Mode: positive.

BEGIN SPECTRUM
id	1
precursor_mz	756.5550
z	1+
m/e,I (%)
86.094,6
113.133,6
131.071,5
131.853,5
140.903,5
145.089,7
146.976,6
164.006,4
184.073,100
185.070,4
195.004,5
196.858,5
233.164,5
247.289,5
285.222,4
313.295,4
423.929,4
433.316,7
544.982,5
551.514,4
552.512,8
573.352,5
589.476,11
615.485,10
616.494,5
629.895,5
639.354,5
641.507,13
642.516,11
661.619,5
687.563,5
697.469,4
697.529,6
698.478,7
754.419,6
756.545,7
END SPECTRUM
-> phosphatidylcholine; PC 34:3; C42H78NO8P; [M+H]+. Sum composition; the individual chains are not resolved. tR 649 s.
Peak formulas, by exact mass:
  113.133 C8H17+
  131.071 C6H11O3+
  184.073 C5H15NO4P+
  195.004 C5H8O6P+
  285.222 C20H29O+
  552.512 C38H66NO+
  573.352 C30H54O8P+ (C12H25N lost)
  589.476 C37H66O3P+ (C5H13NO5 lost)
  616.494 C38H66NO5+ (C4H13O3P lost)
  698.478 C38H69NO8P+ (C4H10 lost)

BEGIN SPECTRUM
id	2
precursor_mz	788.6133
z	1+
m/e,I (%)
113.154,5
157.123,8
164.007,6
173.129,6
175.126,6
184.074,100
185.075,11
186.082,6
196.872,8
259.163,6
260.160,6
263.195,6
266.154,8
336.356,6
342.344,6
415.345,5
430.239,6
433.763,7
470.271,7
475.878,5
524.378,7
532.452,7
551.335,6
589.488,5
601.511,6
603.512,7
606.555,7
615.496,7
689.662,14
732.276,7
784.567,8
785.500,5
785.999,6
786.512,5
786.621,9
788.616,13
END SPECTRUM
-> Lipid: PC 36:1 (C44H86NO8P, [M+H]+). tR 651 s.
Peak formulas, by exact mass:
  157.123 C9H17O2+
  184.074 C5H15NO4P+
  266.154 C18H20NO+
  532.452 C30H63NO4P+
  603.512 C35H72O5P+ (C9H15NO3 lost)
  606.555 C35H77NO4P+ (C9H10O4 lost)
  788.616 C44H87NO8P+ precursor

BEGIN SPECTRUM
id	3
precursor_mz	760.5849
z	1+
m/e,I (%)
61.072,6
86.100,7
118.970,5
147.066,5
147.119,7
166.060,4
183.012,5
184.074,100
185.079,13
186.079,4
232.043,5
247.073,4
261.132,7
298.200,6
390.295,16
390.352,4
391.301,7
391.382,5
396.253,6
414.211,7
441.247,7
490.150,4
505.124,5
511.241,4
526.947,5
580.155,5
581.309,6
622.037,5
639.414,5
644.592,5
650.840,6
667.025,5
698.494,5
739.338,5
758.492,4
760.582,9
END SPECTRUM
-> phosphatidylcholine; PC 34:1; C42H82NO8P; [M+H]+. Sum composition; the individual chains are not resolved. tR 443 s.
Peak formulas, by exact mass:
  147.066 C6H11O4+
  184.074 C5H15NO4P+
  298.200 C16H28NO4+
  760.582 C42H83NO8P+ precursor

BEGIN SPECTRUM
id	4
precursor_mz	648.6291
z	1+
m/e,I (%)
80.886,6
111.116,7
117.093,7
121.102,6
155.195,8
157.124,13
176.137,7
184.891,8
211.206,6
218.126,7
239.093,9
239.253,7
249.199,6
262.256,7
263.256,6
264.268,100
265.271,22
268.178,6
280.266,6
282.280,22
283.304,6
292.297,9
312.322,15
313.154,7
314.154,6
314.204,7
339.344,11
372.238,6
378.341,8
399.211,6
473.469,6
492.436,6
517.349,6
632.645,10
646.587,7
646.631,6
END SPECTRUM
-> ceramide; Cer 18:1;O2/24:1; C42H81NO3; [M+H]+. Double-bond positions are not determined. tR 594 s.
Peak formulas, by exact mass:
  111.116 C8H15+
  121.102 C9H13+
  211.206 C14H27O+
  264.268 C18H34N+
  282.280 C18H36NO+
  473.469 C33H61O+ (C9H21NO2 lost)

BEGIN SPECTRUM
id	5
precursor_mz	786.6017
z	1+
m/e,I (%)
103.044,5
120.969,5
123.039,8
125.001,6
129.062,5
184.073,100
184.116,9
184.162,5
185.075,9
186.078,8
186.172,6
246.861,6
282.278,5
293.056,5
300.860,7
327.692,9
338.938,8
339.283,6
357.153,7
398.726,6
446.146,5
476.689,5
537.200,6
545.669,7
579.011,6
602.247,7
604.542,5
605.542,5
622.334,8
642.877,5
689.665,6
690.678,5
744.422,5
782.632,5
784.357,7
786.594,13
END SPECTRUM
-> Level 3: PC 36:2 | C44H84NO8P | [M+H]+. tR 445 s.
Peak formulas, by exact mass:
  120.969 C2H2O4P+
  125.001 C2H6O4P+
  184.073 C5H15NO4P+
  282.278 C18H36NO+
  293.056 C14H14O5P+
  786.594 C44H85NO8P+ precursor

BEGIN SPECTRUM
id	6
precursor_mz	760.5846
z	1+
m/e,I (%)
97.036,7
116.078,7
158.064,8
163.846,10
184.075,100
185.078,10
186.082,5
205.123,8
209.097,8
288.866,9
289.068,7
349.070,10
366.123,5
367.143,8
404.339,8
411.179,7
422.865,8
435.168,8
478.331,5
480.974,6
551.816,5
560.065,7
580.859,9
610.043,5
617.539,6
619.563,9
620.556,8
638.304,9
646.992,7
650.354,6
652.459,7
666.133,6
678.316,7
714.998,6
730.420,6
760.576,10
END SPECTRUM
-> Ion formula C42H83NO8P+; adduct and structure open. Likely class: Glycerophospholipids. (p = 0.95). tR 415 s.
Peak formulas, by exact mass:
  205.123 C13H17O2+
  209.097 C15H13O+
  404.339 C22H46NO5+
  478.331 C24H49NO6P+
  619.563 C40H75O4+ (C2H8NO4P lost)
  760.576 C42H83NO8P+ precursor

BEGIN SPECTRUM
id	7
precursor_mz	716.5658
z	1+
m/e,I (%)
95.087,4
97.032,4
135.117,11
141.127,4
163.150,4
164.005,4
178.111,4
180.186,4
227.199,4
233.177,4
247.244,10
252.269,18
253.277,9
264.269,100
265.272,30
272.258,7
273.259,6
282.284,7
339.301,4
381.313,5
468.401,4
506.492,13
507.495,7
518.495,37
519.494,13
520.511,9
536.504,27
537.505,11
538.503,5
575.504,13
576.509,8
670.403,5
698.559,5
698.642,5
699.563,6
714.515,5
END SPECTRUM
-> C40H78NO9+; most likely C40H77NO9 as [M+H]+. No structure assigned. (p = 0.95). tR 641 s.
Peak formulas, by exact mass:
  135.117 C10H15+
  141.127 C9H17O+
  227.199 C14H27O2+
  233.177 C12H25O4+
  247.244 C18H31+
  252.269 C17H34N+
  264.269 C18H34N+
  272.258 C16H34NO2+
  273.259 C20H33+
  381.313 C27H41O+
  468.401 C28H54NO4+
  506.492 C33H64NO2+
  507.495 C37H63+
  518.495 C34H64NO2+ (C6H14O7 lost)
  519.494 C38H63+ (C2H15NO9 lost)
  520.511 C34H66NO2+ (C6H12O7 lost)
  536.504 C34H66NO3+ (C6H12O6 lost)
  538.503 C37H64NO+ (C3H14O8 lost)
  575.504 C37H67O4+ (C3H11NO5 lost)
  698.559 C40H76NO8+ (H2O lost)

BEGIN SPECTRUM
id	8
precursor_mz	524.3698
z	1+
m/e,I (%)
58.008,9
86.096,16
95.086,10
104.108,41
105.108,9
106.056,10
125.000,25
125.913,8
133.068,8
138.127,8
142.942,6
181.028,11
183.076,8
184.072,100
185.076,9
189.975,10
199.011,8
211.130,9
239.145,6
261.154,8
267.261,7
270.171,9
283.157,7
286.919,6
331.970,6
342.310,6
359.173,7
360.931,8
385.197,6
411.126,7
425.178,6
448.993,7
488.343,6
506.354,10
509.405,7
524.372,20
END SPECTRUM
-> LPC 18:0, C26H54NO7P, [M+H]+; lysophosphatidylcholine by its class-specific fragments. The spectrum gives chain length, not branching or attachment site. tR 445 s.
Peak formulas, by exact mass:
  86.096 C5H12N+
  95.086 C7H11+
  104.108 C5H14NO+
  125.000 C2H6O4P+
  138.127 C9H16N+
  184.072 C5H15NO4P+
  270.171 C14H24NO4+
  524.372 C26H55NO7P+ precursor

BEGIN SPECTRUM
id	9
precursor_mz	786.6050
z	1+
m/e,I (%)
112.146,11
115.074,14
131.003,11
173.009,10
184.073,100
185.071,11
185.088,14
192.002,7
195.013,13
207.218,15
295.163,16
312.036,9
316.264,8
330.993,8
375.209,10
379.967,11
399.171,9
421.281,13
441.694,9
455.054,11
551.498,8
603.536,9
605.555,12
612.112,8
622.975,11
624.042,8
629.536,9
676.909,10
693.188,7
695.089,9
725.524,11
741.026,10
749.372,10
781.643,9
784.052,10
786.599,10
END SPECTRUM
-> Fragments are those of a phosphatidylcholine. Mass fits PC 36:2, C44H84NO8P, as [M+H]+. Only the total of carbons and double bonds is known. tR 409 s.
Peak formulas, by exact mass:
  184.073 C5H15NO4P+
  316.264 C21H34NO+
  603.536 C39H71O4+ (C5H14NO4P lost)
  786.599 C44H85NO8P+ precursor

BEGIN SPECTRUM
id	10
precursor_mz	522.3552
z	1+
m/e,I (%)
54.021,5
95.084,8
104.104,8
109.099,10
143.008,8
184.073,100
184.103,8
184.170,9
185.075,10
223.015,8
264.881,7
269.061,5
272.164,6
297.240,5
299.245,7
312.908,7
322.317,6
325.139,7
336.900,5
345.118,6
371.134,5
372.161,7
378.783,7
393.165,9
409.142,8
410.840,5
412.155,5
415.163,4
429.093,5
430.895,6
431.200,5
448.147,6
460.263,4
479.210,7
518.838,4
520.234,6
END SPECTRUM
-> Ion formula C26H53NO7P+; adduct and structure open. (p = 0.97). tR 409 s.
Peak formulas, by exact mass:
  95.084 C7H11+
  184.073 C5H15NO4P+
  184.170 C11H22NO+
  297.240 C18H33O3+
  325.139 C13H26O7P+ (C13H27N lost)

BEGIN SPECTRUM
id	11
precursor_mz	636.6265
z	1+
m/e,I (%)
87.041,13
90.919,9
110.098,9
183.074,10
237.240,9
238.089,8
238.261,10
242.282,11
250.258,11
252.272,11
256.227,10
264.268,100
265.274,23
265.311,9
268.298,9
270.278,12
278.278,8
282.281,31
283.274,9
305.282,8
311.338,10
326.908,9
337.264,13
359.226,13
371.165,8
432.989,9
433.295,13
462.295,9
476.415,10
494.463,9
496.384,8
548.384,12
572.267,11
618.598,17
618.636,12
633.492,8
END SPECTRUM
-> Lipid: Cer 18:1;O2/23:0 (C41H81NO3, [M+H]+). tR 647 s.
Peak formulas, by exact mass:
  256.227 C15H30NO2+
  264.268 C18H34N+
  268.298 C18H38N+
  270.278 C17H36NO+
  282.281 C18H36NO+
  305.282 C21H37O+

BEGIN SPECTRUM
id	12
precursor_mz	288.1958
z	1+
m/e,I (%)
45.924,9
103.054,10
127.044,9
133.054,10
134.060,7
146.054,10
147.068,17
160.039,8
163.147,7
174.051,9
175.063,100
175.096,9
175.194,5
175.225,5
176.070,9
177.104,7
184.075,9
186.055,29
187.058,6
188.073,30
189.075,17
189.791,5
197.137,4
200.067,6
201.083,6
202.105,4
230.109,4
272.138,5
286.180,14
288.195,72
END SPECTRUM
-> Ion formula C18H26NO2+; adduct and structure open. Likely class: Quinolines and derivatives. (p = 0.96). tR 510 s.
Peak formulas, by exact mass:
  103.054 C8H7+ (C10H19NO2 lost)
  134.060 C8H8NO+ (C10H18O lost)
  160.039 C9H6NO2+ (C9H20 lost)
  163.147 C12H19+ (C6H7NO2 lost)
  176.070 C10H10NO2+ (C8H16 lost)
  288.195 C18H26NO2+ precursor

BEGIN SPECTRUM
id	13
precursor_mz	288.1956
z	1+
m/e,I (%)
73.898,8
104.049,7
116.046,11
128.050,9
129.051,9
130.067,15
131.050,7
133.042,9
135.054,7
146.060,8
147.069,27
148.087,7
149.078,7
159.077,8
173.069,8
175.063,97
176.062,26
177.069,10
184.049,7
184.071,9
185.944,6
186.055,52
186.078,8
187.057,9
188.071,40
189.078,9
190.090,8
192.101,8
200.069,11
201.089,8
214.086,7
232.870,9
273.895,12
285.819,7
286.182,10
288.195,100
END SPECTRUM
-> Ion formula C18H26NO2+; adduct and structure open. Likely class: Quinolines and derivatives. (p = 0.94). tR 554 s.
Peak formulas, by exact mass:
  104.049 C7H6N+ (C11H20O2 lost)
  128.050 C9H6N+ (C9H20O2 lost)
  131.050 C9H7O+ (C9H19NO lost)
  146.060 C9H8NO+ (C9H18O lost)
  188.071 C11H10NO2+ (C7H16 lost)
  192.101 C11H14NO2+ (C7H12 lost)
  288.195 C18H26NO2+ precursor

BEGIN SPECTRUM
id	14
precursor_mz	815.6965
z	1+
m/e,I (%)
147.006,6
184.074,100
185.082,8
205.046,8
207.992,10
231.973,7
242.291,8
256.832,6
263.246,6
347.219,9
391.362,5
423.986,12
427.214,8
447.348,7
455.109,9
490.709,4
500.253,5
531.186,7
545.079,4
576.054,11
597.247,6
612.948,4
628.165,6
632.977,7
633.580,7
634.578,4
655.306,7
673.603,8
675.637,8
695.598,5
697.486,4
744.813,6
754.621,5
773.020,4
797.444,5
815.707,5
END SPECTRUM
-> Level 3: SM 42:1;O2 | C47H95N2O6P | [M+H]+. Only the total of carbons and double bonds is known. tR 453 s.
Peak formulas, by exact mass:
  147.006 CH8O6P+
  184.074 C5H15NO4P+
  263.246 C17H31N2+
  815.707 C47H96N2O6P+ precursor

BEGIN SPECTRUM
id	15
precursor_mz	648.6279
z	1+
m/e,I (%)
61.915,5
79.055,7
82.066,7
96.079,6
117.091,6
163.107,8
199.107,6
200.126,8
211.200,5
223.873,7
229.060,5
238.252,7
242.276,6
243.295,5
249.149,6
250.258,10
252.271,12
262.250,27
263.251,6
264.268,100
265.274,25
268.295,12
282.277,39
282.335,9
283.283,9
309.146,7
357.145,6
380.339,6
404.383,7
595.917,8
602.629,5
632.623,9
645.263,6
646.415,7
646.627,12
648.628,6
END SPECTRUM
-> ceramide; Cer 18:1;O2/24:1; C42H81NO3; [M+H]+. tR 616 s.
Peak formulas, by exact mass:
  79.055 C6H7+
  82.066 C5H8N+
  117.091 C6H13O2+
  238.252 C16H32N+
  252.271 C17H34N+
  264.268 C18H34N+
  282.277 C18H36NO+
  602.629 C41H80NO+ (CH2O2 lost)
  648.628 C42H82NO3+ precursor

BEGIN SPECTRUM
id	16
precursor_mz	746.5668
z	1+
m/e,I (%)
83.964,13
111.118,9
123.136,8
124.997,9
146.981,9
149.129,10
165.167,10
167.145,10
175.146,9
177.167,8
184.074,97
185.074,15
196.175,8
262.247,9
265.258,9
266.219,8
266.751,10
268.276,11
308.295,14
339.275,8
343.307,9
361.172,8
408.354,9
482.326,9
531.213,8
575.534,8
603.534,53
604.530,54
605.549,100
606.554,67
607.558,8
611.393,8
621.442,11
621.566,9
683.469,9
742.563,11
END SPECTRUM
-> Ion formula C41H81NO8P+; adduct and structure open. (p = 0.95). tR 552 s.
Peak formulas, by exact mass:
  111.118 C8H15+
  184.074 C5H15NO4P+
  308.295 C20H38NO+
  482.326 C23H49NO7P+
  603.534 C39H71O4+ (C2H10NO4P lost)
  604.530 C38H70NO4+ (C3H11O4P lost)
  605.549 C39H73O4+ (C2H8NO4P lost)
  606.554 C35H77NO4P+ (C6H4O4 lost)

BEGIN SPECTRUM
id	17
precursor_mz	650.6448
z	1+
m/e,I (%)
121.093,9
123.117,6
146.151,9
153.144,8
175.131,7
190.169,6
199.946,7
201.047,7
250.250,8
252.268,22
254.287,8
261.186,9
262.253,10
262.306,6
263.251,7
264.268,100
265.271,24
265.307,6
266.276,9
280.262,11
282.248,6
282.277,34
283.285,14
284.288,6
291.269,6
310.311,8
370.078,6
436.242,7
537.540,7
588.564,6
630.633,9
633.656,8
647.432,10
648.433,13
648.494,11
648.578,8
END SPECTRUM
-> Level 3: Cer 18:1;O2/24:0 | C42H83NO3 | [M+H]+. tR 631 s.
Peak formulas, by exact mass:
  123.117 C9H15+
  252.268 C17H34N+
  262.253 C18H32N+
  264.268 C18H34N+
  280.262 C18H34NO+
  282.277 C18H36NO+
  291.269 C20H35O+
  310.311 C20H40NO+
  537.540 C39H69+ (C3H15NO3 lost)

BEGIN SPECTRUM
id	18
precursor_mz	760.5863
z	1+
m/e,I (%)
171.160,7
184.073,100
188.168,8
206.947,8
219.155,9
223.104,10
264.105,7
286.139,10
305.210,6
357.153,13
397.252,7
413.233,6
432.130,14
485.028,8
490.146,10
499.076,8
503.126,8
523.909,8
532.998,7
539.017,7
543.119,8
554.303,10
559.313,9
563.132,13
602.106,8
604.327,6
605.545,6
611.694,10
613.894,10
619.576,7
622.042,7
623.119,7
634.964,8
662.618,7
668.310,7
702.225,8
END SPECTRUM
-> Fragments are those of a phosphatidylcholine. Mass fits PC 34:1, C42H82NO8P, as [M+H]+. Only the total of carbons and double bonds is known. tR 394 s.
Peak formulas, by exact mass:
  184.073 C5H15NO4P+
  286.139 C10H25NO6P+
  305.210 C19H29O3+
  619.576 C37H80O4P+ (C5H3NO4 lost)

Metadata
Study organism: Homo sapiens
Instrument: maXis
Preparation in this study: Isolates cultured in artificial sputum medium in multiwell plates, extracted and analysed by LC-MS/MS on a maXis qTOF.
Medium: artificial sputum medium
Material: culture
Study: CF Strains ASM Media
Accession: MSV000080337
